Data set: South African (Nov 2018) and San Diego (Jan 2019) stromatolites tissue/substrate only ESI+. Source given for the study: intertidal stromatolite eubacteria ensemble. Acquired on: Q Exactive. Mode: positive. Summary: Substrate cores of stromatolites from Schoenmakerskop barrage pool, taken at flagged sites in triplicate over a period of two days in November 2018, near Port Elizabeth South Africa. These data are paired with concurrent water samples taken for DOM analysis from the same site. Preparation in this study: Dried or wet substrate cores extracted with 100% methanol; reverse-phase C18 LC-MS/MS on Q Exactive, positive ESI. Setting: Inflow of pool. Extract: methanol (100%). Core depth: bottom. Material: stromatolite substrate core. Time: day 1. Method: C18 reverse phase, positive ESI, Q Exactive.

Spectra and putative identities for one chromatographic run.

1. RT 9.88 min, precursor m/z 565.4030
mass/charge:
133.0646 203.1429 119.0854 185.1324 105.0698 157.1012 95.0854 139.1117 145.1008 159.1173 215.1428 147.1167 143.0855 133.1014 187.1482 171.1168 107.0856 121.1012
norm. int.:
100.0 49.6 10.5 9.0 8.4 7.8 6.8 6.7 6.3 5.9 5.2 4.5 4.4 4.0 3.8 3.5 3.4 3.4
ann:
[C9H9O+] [C14H19O+] [C9H11+] [C14H17+] [C8H9+] [C12H13+] [C7H11+] [C9H15O+] [C11H13+] [C12H15+] [C15H19O+] [C11H15+] [C11H11+] [C10H13+] [C14H19+] [C13H15+] [C8H11+] [C9H13+]
Result: C40H52O2, seen as [M+H]+. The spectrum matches Canthaxanthin (Euglenanone), CC(C=CC1=C(C)C(=O)CCC1(C)C)=CC=CC(C)=CC=CC=C(C)C=CC=C(C)C=CC1=C(C)C(=O)CCC1(C)C (MSI level 2). Isomers are not excluded.

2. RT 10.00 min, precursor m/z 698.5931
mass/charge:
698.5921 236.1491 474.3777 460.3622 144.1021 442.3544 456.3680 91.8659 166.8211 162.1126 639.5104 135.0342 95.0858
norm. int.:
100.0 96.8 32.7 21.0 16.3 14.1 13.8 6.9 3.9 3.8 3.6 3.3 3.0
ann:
[C41H80NO7+ precursor] [C10H22NO5+] [C26H52NO6+] [C25H50NO6+] [C7H14NO2+] [C25H48NO5+] [C26H50NO5+] - - - - - -
Result: Level 3: DGTS 31:0 | C41H79NO7 | [M+H]+. Only the total of carbons and double bonds is known.

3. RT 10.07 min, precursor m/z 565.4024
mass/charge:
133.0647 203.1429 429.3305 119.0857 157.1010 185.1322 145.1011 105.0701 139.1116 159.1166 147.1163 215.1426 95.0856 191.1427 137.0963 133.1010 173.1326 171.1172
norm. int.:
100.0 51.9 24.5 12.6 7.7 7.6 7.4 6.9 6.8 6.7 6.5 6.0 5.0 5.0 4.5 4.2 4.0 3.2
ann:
[C9H9O+] [C14H19O+] - [C9H11+] [C12H13+] [C14H17+] [C11H13+] [C8H9+] [C9H15O+] [C12H15+] [C11H15+] [C15H19O+] [C7H11+] [C13H19O+] [C9H13O+] [C10H13+] [C13H17+] [C13H15+]
Result: C40H52O2, seen as [M+H]+. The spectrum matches Canthaxanthin (Euglenanone), CC(C=CC=C(C)C=CC1=C(C)C(=O)CCC1(C)C)=CC=CC=C(C)C=CC=C(C)C=CC1=C(C)C(=O)CCC1(C)C (MSI level 2). Belongs to Lipids and lipid-like molecules > Prenol lipids.

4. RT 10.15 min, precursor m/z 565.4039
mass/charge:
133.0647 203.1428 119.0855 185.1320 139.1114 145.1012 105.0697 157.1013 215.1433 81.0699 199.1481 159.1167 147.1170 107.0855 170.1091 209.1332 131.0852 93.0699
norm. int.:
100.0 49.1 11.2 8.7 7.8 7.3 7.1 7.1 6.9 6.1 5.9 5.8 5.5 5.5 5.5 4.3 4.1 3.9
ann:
[C9H9O+] [C14H19O+] [C9H11+] [C14H17+] [C9H15O+] [C11H13+] [C8H9+] [C12H13+] [C15H19O+] [C6H9+] [C15H19+] [C12H15+] [C11H15+] [C8H11+] - [C16H17+] [C10H11+] [C7H9+]
Result: C40H52O2, [M+H]+: Canthaxanthin (Euglenanone) or an isomer (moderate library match). CC(C=CC=C(C)C=CC1=C(C)C(=O)CCC1(C)C)=CC=CC=C(C)C=CC=C(C)C=CC1=C(C)C(=O)CCC1(C)C

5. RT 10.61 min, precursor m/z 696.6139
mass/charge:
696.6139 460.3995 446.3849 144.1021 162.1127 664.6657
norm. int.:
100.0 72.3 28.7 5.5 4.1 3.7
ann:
[C42H82NO6+ precursor] [C26H54NO5+] [C25H52NO5+] [C7H14NO2+] [C7H16NO3+] -
Result: Ion formula probably C42H82NO6+. (p = 0.73)

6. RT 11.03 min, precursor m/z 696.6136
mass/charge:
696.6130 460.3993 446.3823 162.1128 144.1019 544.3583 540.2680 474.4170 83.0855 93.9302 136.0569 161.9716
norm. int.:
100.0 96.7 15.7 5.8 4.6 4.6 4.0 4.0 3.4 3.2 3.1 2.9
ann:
[C42H82NO6+ precursor] [C26H54NO5+] [C25H52NO5+] [C7H16NO3+] [C7H14NO2+] - - [C27H56NO5+] - - - -
Result: Ion formula probably C42H82NO6+. (p = 0.73)

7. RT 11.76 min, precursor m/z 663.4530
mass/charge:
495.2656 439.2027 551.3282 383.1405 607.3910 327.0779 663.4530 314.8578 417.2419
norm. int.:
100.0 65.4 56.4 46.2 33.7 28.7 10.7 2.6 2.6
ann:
[C30H40O4P+ loss of C12H24] [C26H32O4P+] [C34H48O4P+ loss of C8H16] [C22H24O4P+] [C38H56O4P+ loss of C4H8] - [C42H64O4P+ precursor] - -
Result: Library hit: Tris(2,4-di-tert-butylphenyl)phosphate; C42H63O4P; [M+H]+; CC(C)(C)c1ccc(OP(=O)(Oc2ccc(C(C)(C)C)cc2C(C)(C)C)Oc2ccc(C(C)(C)C)cc2C(C)(C)C)c(C(C)(C)C)c1. Compound class: Organic phosphoric acids and derivatives.
